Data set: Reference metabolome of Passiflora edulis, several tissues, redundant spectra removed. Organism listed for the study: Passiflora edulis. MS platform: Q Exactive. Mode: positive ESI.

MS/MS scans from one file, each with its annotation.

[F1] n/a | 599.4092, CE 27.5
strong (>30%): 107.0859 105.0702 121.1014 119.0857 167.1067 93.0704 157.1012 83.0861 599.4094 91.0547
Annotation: Ion formula C40H55O4+; adduct and structure open. Likely class: Prenol lipids.
Annotated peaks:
599.4094: precursor
167.1067: C10H15O2+
157.1012: C12H13+
121.1014: C9H13+
119.0857: C9H11+
107.0859: C8H11+
105.0702: C8H9+
93.0704: C7H9+
91.0547: C7H7+
83.0861: C6H11+

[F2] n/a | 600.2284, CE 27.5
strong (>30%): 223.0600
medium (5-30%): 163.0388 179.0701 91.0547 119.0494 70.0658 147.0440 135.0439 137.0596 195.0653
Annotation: Likely formula C27H34O14 ([M+NH4]+, ion C27H38NO14+).
Annotated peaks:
223.0600: C11H11O5+
195.0653: C10H11O4+
179.0701: C10H11O3+
163.0388: C9H7O3+
147.0440: C9H7O2+
137.0596: C8H9O2+
135.0439: C8H7O2+
119.0494: C8H7O+
91.0547: C7H7+

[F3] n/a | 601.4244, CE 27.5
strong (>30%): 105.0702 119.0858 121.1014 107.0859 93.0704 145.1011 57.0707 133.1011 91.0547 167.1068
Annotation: Ion formula C40H57O4+; adduct and structure open.
Annotated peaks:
167.1068: C10H15O2+
145.1011: C11H13+
133.1011: C10H13+
121.1014: C9H13+
119.0858: C9H11+
107.0859: C8H11+
105.0702: C8H9+
93.0704: C7H9+
91.0547: C7H7+
57.0707: C4H9+

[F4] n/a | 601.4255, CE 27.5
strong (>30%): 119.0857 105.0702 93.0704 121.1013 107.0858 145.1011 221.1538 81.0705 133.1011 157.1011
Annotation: Ion formula C40H57O4+; adduct and structure open. Likely class: Prenol lipids.
Annotated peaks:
221.1538: C14H21O2+
157.1011: C12H13+
145.1011: C11H13+
133.1011: C10H13+
121.1013: C9H13+
119.0857: C9H11+
107.0858: C8H11+
105.0702: C8H9+
93.0704: C7H9+
81.0705: C6H9+

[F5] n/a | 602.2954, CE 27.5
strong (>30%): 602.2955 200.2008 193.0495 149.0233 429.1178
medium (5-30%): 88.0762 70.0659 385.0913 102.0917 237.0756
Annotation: Ion C32H44NO10+; neutral C32H43NO10, RDBE 12; structure open.
Annotated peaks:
602.2955: precursor
429.1178: C22H21O9+
237.0756: C12H13O5+
200.2008: C12H26NO+
193.0495: C10H9O4+
149.0233: C8H5O3+
102.0917: C5H12NO+
88.0762: C4H10NO+
70.0659: C4H8N+

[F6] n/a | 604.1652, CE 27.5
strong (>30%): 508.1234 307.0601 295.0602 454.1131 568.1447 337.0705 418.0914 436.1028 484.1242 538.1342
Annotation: Likely formula C28H29NO14 ([M+H]+, ion C28H30NO14+). Likely class: Flavonoids.
Annotated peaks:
568.1447: C28H26NO12+ (2 H2O lost)
538.1342: C27H24NO11+ (CH6O3 lost)
508.1234: C26H22NO10+ (C2H8O4 lost)
484.1242: C24H22NO10+
454.1131: C23H20NO9+
436.1028: C23H18NO8+
418.0914: C20H18O10+•
337.0705: C19H13O6+
307.0601: C18H11O5+
295.0602: C17H11O5+

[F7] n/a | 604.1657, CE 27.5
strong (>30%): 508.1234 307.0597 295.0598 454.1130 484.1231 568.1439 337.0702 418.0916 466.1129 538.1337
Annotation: Likely formula C28H29NO14 ([M+H]+, ion C28H30NO14+).
Annotated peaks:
538.1337: C24H26O14+•
508.1234: C26H22NO10+ (C2H8O4 lost)
484.1231: C21H24O13+•
466.1129: C24H20NO9+
454.1130: C23H20NO9+
295.0598: C17H11O5+

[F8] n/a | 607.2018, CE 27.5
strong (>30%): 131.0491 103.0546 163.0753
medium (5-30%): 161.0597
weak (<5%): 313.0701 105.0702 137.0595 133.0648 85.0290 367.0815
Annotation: Ion formula C29H35O14+; adduct and structure open.
Annotated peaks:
163.0753: C10H11O2+
161.0597: C10H9O2+
131.0491: C9H7O+
103.0546: C8H7+

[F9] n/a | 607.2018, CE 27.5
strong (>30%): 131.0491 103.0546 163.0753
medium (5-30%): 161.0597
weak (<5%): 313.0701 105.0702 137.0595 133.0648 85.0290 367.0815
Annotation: Ion formula C29H35O14+; adduct and structure open.
Annotated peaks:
163.0753: C10H11O2+
161.0597: C10H9O2+
131.0491: C9H7O+
103.0546: C8H7+

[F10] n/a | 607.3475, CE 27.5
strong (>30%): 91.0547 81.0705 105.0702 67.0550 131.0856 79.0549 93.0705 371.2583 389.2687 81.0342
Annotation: Ion formula C33H51O10+; adduct and structure open.
Annotated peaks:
389.2687: C24H37O4+
371.2583: C24H35O3+
131.0856: C10H11+
105.0702: C8H9+
93.0705: C7H9+
91.0547: C7H7+
81.0705: C6H9+
81.0342: C5H5O+
79.0549: C6H7+
67.0550: C5H7+

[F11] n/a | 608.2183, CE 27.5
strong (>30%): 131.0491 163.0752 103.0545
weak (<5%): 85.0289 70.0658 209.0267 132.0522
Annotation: Ion C25H29F3N9O6+; neutral C25H28F3N9O6, RDBE 15; structure open.
Annotated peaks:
163.0752: C10H11O2+
131.0491: C9H7O+
103.0545: C8H7+

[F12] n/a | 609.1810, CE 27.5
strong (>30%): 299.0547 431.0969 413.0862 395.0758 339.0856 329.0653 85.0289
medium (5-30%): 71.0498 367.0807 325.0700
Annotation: Likely formula C28H32O15 ([M+H]+, ion C28H33O15+). Likely class: Flavonoids.
Annotated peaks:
431.0969: C21H19O10+
329.0653: C17H13O7+
299.0547: C16H11O6+
85.0289: C4H5O2+
71.0498: C4H7O+

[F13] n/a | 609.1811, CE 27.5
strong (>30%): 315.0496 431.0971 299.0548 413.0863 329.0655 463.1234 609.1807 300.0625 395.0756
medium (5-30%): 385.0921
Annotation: Likely formula C28H32O15 ([M+H]+, ion C28H33O15+). Likely class: Flavonoids.
Annotated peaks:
609.1807: precursor
463.1234: C22H23O11+
431.0971: C21H19O10+
385.0921: C20H17O8+
329.0655: C17H13O7+
315.0496: C16H11O7+
300.0625: C16H12O6+•
299.0548: C16H11O6+

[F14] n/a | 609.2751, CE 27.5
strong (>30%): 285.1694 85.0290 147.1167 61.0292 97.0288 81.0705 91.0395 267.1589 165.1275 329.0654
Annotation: Ion formula C27H45O15+; adduct and structure open.
Annotated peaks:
329.0654: C17H13O7+
285.1694: C15H25O5+
267.1589: C15H23O4+
165.1275: C11H17O+
147.1167: C11H15+
97.0288: C5H5O2+
91.0395: C3H7O3+
85.0290: C4H5O2+
81.0705: C6H9+
61.0292: C2H5O2+

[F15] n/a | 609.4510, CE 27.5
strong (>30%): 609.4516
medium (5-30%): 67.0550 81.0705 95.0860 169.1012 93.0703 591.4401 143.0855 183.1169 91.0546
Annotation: Ion formula C39H61O5+; adduct and structure open.
Annotated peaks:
609.4516: precursor
183.1169: C14H15+
169.1012: C13H13+
143.0855: C11H11+
95.0860: C7H11+
93.0703: C7H9+
91.0546: C7H7+
81.0705: C6H9+
67.0550: C5H7+

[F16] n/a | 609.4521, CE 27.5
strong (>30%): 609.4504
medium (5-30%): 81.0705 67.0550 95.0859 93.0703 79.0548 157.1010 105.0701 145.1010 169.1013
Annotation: Ion formula C39H61O5+; adduct and structure open.
Annotated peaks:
609.4504: precursor
169.1013: C13H13+
157.1010: C12H13+
145.1010: C11H13+
105.0701: C8H9+
95.0859: C7H11+
93.0703: C7H9+
81.0705: C6H9+
79.0548: C6H7+
67.0550: C5H7+

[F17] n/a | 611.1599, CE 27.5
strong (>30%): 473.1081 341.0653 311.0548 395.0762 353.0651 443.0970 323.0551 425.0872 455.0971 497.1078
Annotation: Ion formula C27H31O16+; adduct and structure open.
Annotated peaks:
497.1078: C25H21O11+
473.1081: C23H21O11+
443.0970: C22H19O10+
341.0653: C18H13O7+
323.0551: C18H11O6+
311.0548: C17H11O6+

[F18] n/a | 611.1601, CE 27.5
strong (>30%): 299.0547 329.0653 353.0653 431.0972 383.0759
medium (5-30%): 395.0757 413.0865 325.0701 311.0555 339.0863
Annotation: Ion formula C27H31O16+; adduct and structure open. Likely class: Flavonoids.
Annotated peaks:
431.0972: C21H19O10+
413.0865: C21H17O9+
383.0759: C20H15O8+
353.0653: C19H13O7+
339.0863: C19H15O6+
329.0653: C17H13O7+
311.0555: C17H11O6+
299.0547: C16H11O6+

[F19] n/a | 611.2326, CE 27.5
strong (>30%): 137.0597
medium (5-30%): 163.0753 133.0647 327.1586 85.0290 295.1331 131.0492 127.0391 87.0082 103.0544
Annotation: Ion formula C29H39O14+; adduct and structure open.
Annotated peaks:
295.1331: C19H19O3+
163.0753: C10H11O2+
137.0597: C8H9O2+
133.0647: C9H9O+
131.0492: C9H7O+
127.0391: C6H7O3+
103.0544: C8H7+
87.0082: C3H3O3+
85.0290: C4H5O2+

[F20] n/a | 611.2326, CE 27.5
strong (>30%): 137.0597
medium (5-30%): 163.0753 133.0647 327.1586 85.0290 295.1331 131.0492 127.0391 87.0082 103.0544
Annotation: Ion formula C29H39O14+; adduct and structure open.
Annotated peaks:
295.1331: C19H19O3+
163.0753: C10H11O2+
137.0597: C8H9O2+
133.0647: C9H9O+
131.0492: C9H7O+
127.0391: C6H7O3+
103.0544: C8H7+
87.0082: C3H3O3+
85.0290: C4H5O2+

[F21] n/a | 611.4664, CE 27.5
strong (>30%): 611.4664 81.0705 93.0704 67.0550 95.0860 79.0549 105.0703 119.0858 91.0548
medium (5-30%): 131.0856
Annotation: Ion formula C39H63O5+; adduct and structure open.
Annotated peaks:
611.4664: precursor
131.0856: C10H11+
119.0858: C9H11+
105.0703: C8H9+
95.0860: C7H11+
93.0704: C7H9+
91.0548: C7H7+
81.0705: C6H9+
79.0549: C6H7+
67.0550: C5H7+

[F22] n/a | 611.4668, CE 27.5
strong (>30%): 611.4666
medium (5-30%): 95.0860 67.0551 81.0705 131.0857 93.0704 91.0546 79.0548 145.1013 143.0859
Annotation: Ion formula C39H63O5+; adduct and structure open.
Annotated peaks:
611.4666: precursor
145.1013: C11H13+
143.0859: C11H11+
131.0857: C10H11+
95.0860: C7H11+
93.0704: C7H9+
91.0546: C7H7+
81.0705: C6H9+
79.0548: C6H7+
67.0551: C5H7+

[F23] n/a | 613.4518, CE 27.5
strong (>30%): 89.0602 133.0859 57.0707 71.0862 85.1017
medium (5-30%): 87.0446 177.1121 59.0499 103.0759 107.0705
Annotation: Ion formula C31H65O11+; adduct and structure open. Likely class: Organooxygen compounds.
Annotated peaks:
177.1121: C8H17O4+
133.0859: C6H13O3+
107.0705: C4H11O3+
103.0759: C5H11O2+
89.0602: C4H9O2+
87.0446: C4H7O2+
85.1017: C6H13+
71.0862: C5H11+
59.0499: C3H7O+
57.0707: C4H9+

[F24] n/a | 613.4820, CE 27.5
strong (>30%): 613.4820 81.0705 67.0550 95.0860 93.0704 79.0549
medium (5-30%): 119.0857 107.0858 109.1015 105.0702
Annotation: Likely formula C39H64O5 ([M+H]+, ion C39H65O5+). Likely class: Glycerolipids.
Annotated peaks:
613.4820: precursor
119.0857: C9H11+
109.1015: C8H13+
107.0858: C8H11+
105.0702: C8H9+
95.0860: C7H11+
93.0704: C7H9+
81.0705: C6H9+
79.0549: C6H7+
67.0550: C5H7+

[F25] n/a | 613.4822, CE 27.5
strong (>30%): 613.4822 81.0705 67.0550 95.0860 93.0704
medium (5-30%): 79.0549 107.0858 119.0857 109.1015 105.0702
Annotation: Likely formula C39H64O5 ([M+H]+, ion C39H65O5+). Likely class: Glycerolipids.
Annotated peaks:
613.4822: precursor
119.0857: C9H11+
109.1015: C8H13+
107.0858: C8H11+
105.0702: C8H9+
95.0860: C7H11+
93.0704: C7H9+
81.0705: C6H9+
79.0549: C6H7+
67.0550: C5H7+

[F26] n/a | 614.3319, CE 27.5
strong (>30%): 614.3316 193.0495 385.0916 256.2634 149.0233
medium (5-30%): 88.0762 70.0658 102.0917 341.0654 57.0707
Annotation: Level 4: C34H48NO9+.
Annotated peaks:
614.3316: precursor
385.0916: C20H17O8+
341.0654: C18H13O7+
256.2634: C16H34NO+
193.0495: C10H9O4+
149.0233: C8H5O3+
102.0917: C5H12NO+
88.0762: C4H10NO+
70.0658: C4H8N+
57.0707: C4H9+

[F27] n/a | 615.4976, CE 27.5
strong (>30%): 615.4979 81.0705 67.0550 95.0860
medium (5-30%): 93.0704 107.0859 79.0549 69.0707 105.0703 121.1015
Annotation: Likely formula C39H66O5 ([M+H]+, ion C39H67O5+).
Annotated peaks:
615.4979: precursor
121.1015: C9H13+
107.0859: C8H11+
105.0703: C8H9+
95.0860: C7H11+
93.0704: C7H9+
81.0705: C6H9+
79.0549: C6H7+
69.0707: C5H9+
67.0550: C5H7+

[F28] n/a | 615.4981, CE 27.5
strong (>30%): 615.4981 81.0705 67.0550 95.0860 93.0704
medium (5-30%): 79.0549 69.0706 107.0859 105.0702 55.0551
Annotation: Likely formula C39H66O5 ([M+H]+, ion C39H67O5+).
Annotated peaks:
615.4981: precursor
107.0859: C8H11+
105.0702: C8H9+
95.0860: C7H11+
93.0704: C7H9+
81.0705: C6H9+
79.0549: C6H7+
69.0706: C5H9+
67.0550: C5H7+
55.0551: C4H7+

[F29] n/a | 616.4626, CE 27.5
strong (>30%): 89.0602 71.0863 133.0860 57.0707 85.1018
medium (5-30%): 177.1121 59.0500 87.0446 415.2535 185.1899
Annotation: Likely formula C30H62O11 ([M+NH4]+, ion C30H66NO11+). Likely class: Organooxygen compounds.
Chance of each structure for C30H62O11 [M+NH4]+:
CCCCCCCCCCOCCOCCOCCOCCOCCOCCOCCOCCOCCOCCO 46%
not listed 54%
Annotated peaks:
415.2535: C18H39O10+
185.1899: C12H25O+
177.1121: C8H17O4+
133.0860: C6H13O3+
89.0602: C4H9O2+
87.0446: C4H7O2+
85.1018: C6H13+
71.0863: C5H11+
59.0500: C3H7O+
57.0707: C4H9+

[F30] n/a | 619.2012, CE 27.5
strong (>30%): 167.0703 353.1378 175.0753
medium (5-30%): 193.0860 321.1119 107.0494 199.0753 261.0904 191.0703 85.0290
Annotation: Ion formula C30H35O14+; adduct and structure open. Likely class: 2-arylbenzofuran flavonoids.
Annotated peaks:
321.1119: C20H17O4+
199.0753: C13H11O2+
193.0860: C11H13O3+
191.0703: C11H11O3+
175.0753: C11H11O2+
167.0703: C9H11O3+
107.0494: C7H7O+
85.0290: C4H5O2+

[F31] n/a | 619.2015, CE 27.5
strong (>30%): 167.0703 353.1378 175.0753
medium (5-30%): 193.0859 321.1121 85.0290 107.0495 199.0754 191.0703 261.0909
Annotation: Ion formula C30H35O14+; adduct and structure open. Likely class: 2-arylbenzofuran flavonoids.
Annotated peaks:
321.1121: C20H17O4+
261.0909: C18H13O2+
199.0754: C13H11O2+
193.0859: C11H13O3+
191.0703: C11H11O3+
175.0753: C11H11O2+
167.0703: C9H11O3+
107.0495: C7H7O+
85.0290: C4H5O2+

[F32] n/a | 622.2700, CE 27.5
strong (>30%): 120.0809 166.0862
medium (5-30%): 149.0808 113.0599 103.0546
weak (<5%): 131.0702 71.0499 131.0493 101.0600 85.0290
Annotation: Formula only (level 4): ion C27H44NO15+; adduct uncertain.
Annotated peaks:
166.0862: C9H12NO2+
149.0808: C6H13O4+
131.0702: C6H11O3+
113.0599: C6H9O2+
103.0546: C8H7+
71.0499: C4H7O+

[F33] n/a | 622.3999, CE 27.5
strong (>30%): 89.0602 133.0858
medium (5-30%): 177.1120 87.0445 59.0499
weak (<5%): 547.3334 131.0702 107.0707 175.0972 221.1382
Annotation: Likely formula C27H56O14 ([M+NH4]+, ion C27H60NO14+). Likely class: Organooxygen compounds.
Chance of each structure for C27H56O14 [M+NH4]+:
COCCOCCOCCOCCOCCOCCOCCOCCOCCOCCOCCOCCOCCO 30%
CC(O)COCCOCCOCCOCCOCCOCCOCCOCCOCCOCCOCCOCCO (in silico) 4%
not listed 66%
Annotated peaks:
547.3334: C24H51O13+ (C3H9NO lost)
177.1120: C8H17O4+
133.0858: C6H13O3+
131.0702: C6H11O3+
89.0602: C4H9O2+
87.0445: C4H7O2+
59.0499: C3H7O+

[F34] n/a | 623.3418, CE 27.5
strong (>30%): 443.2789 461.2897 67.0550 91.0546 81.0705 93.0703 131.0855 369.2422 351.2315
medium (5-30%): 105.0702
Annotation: Ion formula C33H51O11+; adduct and structure open.
Annotated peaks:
461.2897: C27H41O6+
443.2789: C27H39O5+
369.2422: C24H33O3+
351.2315: C24H31O2+
131.0855: C10H11+
105.0702: C8H9+
93.0703: C7H9+
91.0546: C7H7+
81.0705: C6H9+
67.0550: C5H7+

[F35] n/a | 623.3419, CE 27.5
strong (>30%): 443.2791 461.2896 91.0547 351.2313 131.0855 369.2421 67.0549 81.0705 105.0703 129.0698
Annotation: Ion formula C33H51O11+; adduct and structure open.
Annotated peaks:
461.2896: C27H41O6+
443.2791: C27H39O5+
369.2421: C24H33O3+
131.0855: C10H11+
129.0698: C10H9+
105.0703: C8H9+
91.0547: C7H7+
81.0705: C6H9+
67.0549: C5H7+

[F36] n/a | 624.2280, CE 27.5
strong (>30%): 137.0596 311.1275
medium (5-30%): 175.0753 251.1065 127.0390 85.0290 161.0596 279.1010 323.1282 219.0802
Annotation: Likely formula C29H34O14 ([M+NH4]+, ion C29H38NO14+). Likely class: 2-arylbenzofuran flavonoids.
Annotated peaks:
323.1282: C20H19O4+
311.1275: C19H19O4+
251.1065: C17H15O2+
219.0802: C16H11O+
175.0753: C11H11O2+
161.0596: C10H9O2+
137.0596: C8H9O2+
127.0390: C6H7O3+
85.0290: C4H5O2+

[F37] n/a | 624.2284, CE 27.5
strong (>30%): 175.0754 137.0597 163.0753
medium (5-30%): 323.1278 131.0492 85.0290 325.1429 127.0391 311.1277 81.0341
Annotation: Likely formula C29H34O14 ([M+NH4]+, ion C29H38NO14+).
Annotated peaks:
323.1278: C20H19O4+
311.1277: C19H19O4+
175.0754: C11H11O2+
163.0753: C10H11O2+
137.0597: C8H9O2+
131.0492: C9H7O+
127.0391: C6H7O3+
85.0290: C4H5O2+
81.0341: C5H5O+

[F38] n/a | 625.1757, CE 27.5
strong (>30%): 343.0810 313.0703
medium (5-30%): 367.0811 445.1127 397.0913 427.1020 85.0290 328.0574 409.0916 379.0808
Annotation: Ion formula C28H33O16+; adduct and structure open. Likely class: Flavonoids.
Annotated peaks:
445.1127: C22H21O10+
427.1020: C22H19O9+
367.0811: C20H15O7+
343.0810: C18H15O7+
328.0574: C17H12O7+•
313.0703: C17H13O6+
85.0290: C4H5O2+
